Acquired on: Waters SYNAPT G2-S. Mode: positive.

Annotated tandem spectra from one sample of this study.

{"spectrum": 63, "selected_ion_mz": 169.0356, "collision_energy": 15, "rt_seconds": 51, "precursor_charge": "1+", "peak_list": [[109.015,8],[109.077,18],[118.916,8],[124.014,11,"C4H2N3O2+"],[124.040,9],[126.030,10,"C4H4N3O2+"],[128.934,15],[135.055,7],[139.003,15],[141.040,100,"C4H5N4O2+"],[142.040,19],[151.025,23,"C5H3N4O2+"],[151.124,10],[152.010,84],[153.012,10],[156.067,35],[166.078,14],[169.034,22,"precursor"]]}
Assignment: C5H5N4O3+; most likely C5H4N4O3 as [M+H]+. No structure assigned. Confidence 0.95.
Ranked candidates for C5H4N4O3 [M+H]+: Uric acid, O=c1[nH]c(=O)c2[nH]c(O)nc2[nH]1 (0.41) | 2,4-dihydro-1H-pyrazolo[4,3-d]pyrimidine-3,5,7-trione, O=c1[nH]c(=O)c2[nH][nH]c(=O)c2[nH]1 (0.09) | none of these (0.50)

{"spectrum": 137, "selected_ion_mz": 312.1297, "collision_energy": 15, "rt_seconds": 111, "precursor_charge": "1+", "peak_list": [[110.036,8,"C4H4N3O+"],[135.030,7],[137.082,5,"C6H9N4+"],[180.088,100,"C7H10N5O+ (*n1cnc2c(=O)nc(N(C)C)[nH]c21)"],[181.092,10]]}
Assignment: N2,N2-Dimethylguanosine, C12H17N5O5, [M+H]+, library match (level 2). SMILES CN(C)c1nc(=O)c2ncn(C3OC(CO)C(O)C3O)c2[nH]1. Compound class: Purine nucleosides.

{"spectrum": 281, "selected_ion_mz": 273.0753, "collision_energy": 15, "rt_seconds": 228, "precursor_charge": "1+", "peak_list": [[115.053,17],[119.050,46,"C8H7O+"],[123.045,8,"C7H7O2+"],[125.023,9,"C6H5O3+"],[147.044,29,"C9H7O2+"],[153.018,100,"C7H5O4+"],[154.026,11],[159.126,7],[160.170,6],[165.055,6,"C9H9O3+"],[165.103,8],[183.013,7],[209.124,7],[210.995,7],[212.025,7],[224.961,7],[225.858,12],[273.074,22,"precursor"]]}
Assignment: Composition C15H13O5+; not identified further. Confidence 1.00.
Ranked candidates for C15H12O5 [M+H]+: Naringenin chalcone, O=C(C=Cc1ccc(O)cc1)c1c(O)cc(O)cc1O (0.10) | none of these (0.90)

{"spectrum": 312, "selected_ion_mz": 271.1649, "collision_energy": 15, "rt_seconds": 254, "precursor_charge": "1+", "peak_list": [[125.097,12,"C8H13O+"],[129.067,7,"C5H9N2O2+"],[130.050,100,"C5H8NO3+"],[131.054,7],[147.077,9,"C5H11N2O3+"]]}
Assignment: C13H23N2O4+; most likely C13H22N2O4 as [M+H]+. No structure assigned. Class: Carboxylic acids and derivatives. Confidence 0.95.

{"spectrum": 422, "selected_ion_mz": 278.1748, "collision_energy": 15, "rt_seconds": 343, "precursor_charge": "1+", "peak_list": [[103.054,72,"C8H7+"],[105.031,10],[105.070,9,"C8H9+"],[112.077,51,"C6H10NO+"],[123.044,100,"C7H7O2+"],[131.050,97,"C9H7O+"],[132.053,12],[133.065,30,"C9H9O+"],[147.082,17],[149.060,59,"C9H9O2+"],[156.890,11],[168.138,56,"C10H18NO+"],[169.141,11],[193.087,18,"C11H13O3+"],[201.048,11],[202.050,9],[260.164,13,"C16H22NO2+"],[278.174,93,"precursor"]]}
Assignment: Tentative composition C16H24NO3+. Confidence 0.81.

{"spectrum": 432, "selected_ion_mz": 303.1951, "collision_energy": 15, "rt_seconds": 350, "precursor_charge": "1+", "peak_list": [[105.070,39,"C8H9+"],[117.070,100,"C9H9+"],[129.070,28,"C10H9+"],[131.085,31,"C10H11+"],[142.077,28],[143.085,56,"C11H11+"],[147.116,21,"C11H15+"],[155.086,27,"C12H11+"],[157.102,72,"C12H13+"],[159.117,46,"C12H15+"],[169.101,32,"C13H13+"],[183.118,23,"C14H15+"],[197.132,33,"C15H17+"],[199.150,31,"C15H19+"],[229.194,23,"C17H25+"],[239.180,94,"C18H23+"],[257.190,64,"C18H25O+"],[285.184,44,"C19H25O2+"]]}
Assignment: Composition C19H27O3+; not identified further. Confidence 1.00.

{"spectrum": 474, "selected_ion_mz": 274.1434, "collision_energy": 15, "rt_seconds": 386, "precursor_charge": "1+", "peak_list": [[105.071,12,"C8H9+"],[111.008,11,"C5H3O3+"],[115.055,96,"C9H7+"],[119.050,14,"C8H7O+"],[122.095,13,"C8H12N+"],[123.045,31,"C7H7O2+"],[128.061,8],[133.066,57,"C9H9O+"],[143.048,17,"C10H7O+"],[144.053,11],[147.043,38,"C9H7O2+"],[151.099,25],[161.061,14],[162.064,10],[171.041,10],[171.047,12],[189.055,100,"C11H9O3+"],[274.144,33,"precursor"]]}
Assignment: Composition C16H20NO3+; not identified further. Confidence 1.00.

{"spectrum": 478, "selected_ion_mz": 287.2001, "collision_energy": 15, "rt_seconds": 388, "precursor_charge": "1+", "peak_list": [[105.071,33,"C8H9+"],[109.101,23,"C8H13+"],[115.055,40,"C9H7+"],[119.086,26,"C9H11+"],[143.086,33,"C11H11+"],[145.101,39,"C11H13+"],[147.080,55,"C10H11O+"],[155.086,34,"C12H11+"],[157.100,22,"C12H13+"],[159.081,45,"C11H11O+"],[161.098,27],[173.133,25,"C13H17+"],[201.060,35],[211.149,34,"C16H19+"],[229.158,95,"C16H21O+"],[252.186,22],[269.188,41,"C19H25O+"],[287.199,100,"precursor"]]}
Assignment: Composition C19H27O2+; not identified further. Confidence 0.99.

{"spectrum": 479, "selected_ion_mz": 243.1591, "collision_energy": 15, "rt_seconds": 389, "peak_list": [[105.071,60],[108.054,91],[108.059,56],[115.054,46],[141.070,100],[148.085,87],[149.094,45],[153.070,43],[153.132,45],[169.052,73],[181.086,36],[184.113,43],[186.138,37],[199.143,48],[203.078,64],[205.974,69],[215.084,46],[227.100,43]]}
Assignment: Unassigned.

{"spectrum": 506, "selected_ion_mz": 535.2860, "collision_energy": 15, "rt_seconds": 412, "precursor_charge": "1+", "peak_list": [[359.255,100,"C21H36NaO3+"],[360.259,23],[535.285,19,"precursor"]]}
Assignment: C27H44NaO9+; most likely C27H44O9 as [M+Na]+. No structure assigned. Class: Steroids and steroid derivatives. Confidence 0.98.
Ranked candidates for C27H44O9 [M+Na]+: Pregnanetriol 3a-O-b-glucuronide, CC(O)C1(O)CCC2C3CCC4CC(OC5OC(C(=O)O)C(O)C(O)C5O)CCC4(C)C3CCC21C (0.09) | CC(O)C1CCC2C3CC(O)C4CC(OC5OC(C(=O)O)C(O)C(O)C5O)CCC4(C)C3CCC12C (0.04) | none of these (0.87)

{"spectrum": 952, "selected_ion_mz": 766.6892, "collision_energy": 15, "rt_seconds": 769, "precursor_charge": "1+", "peak_list": [[465.394,63,"C29H53O4+"],[466.394,13],[467.407,40,"C29H55O4+"],[468.414,19],[469.421,13],[493.427,43,"C31H57O4+"],[494.432,14],[495.439,100,"C31H59O4+"],[496.438,28,"C30H58NO4+"],[507.446,24],[521.453,86,"C33H61O4+"],[522.456,22],[523.470,45,"C33H63O4+"],[524.467,21,"C32H62NO4+"],[524.478,20],[549.486,38,"C35H65O4+"],[606.548,13,"C38H72NO4+"],[734.380,13]]}
Assignment: Composition C47H92NO6+; not identified further. Class: Glycerolipids. Confidence 0.97.

{"spectrum": 968, "selected_ion_mz": 738.6585, "collision_energy": 15, "rt_seconds": 781, "precursor_charge": "1+", "peak_list": [[211.204,9],[266.876,10],[439.377,100,"C27H51O4+"],[440.376,13,"C26H50NO4+"],[440.383,10],[441.389,10],[465.383,17],[465.397,49,"C29H53O4+"],[466.399,39],[467.409,36,"C29H55O4+"],[495.432,14],[495.444,14,"C31H59O4+"],[523.452,10],[577.509,28],[577.523,14,"C37H69O4+"],[578.517,23,"C36H68NO4+"],[579.533,11,"C37H71O4+"],[705.585,13]]}
Assignment: Composition C45H88NO6+; not identified further. Class: Glycerolipids. Confidence 0.95.
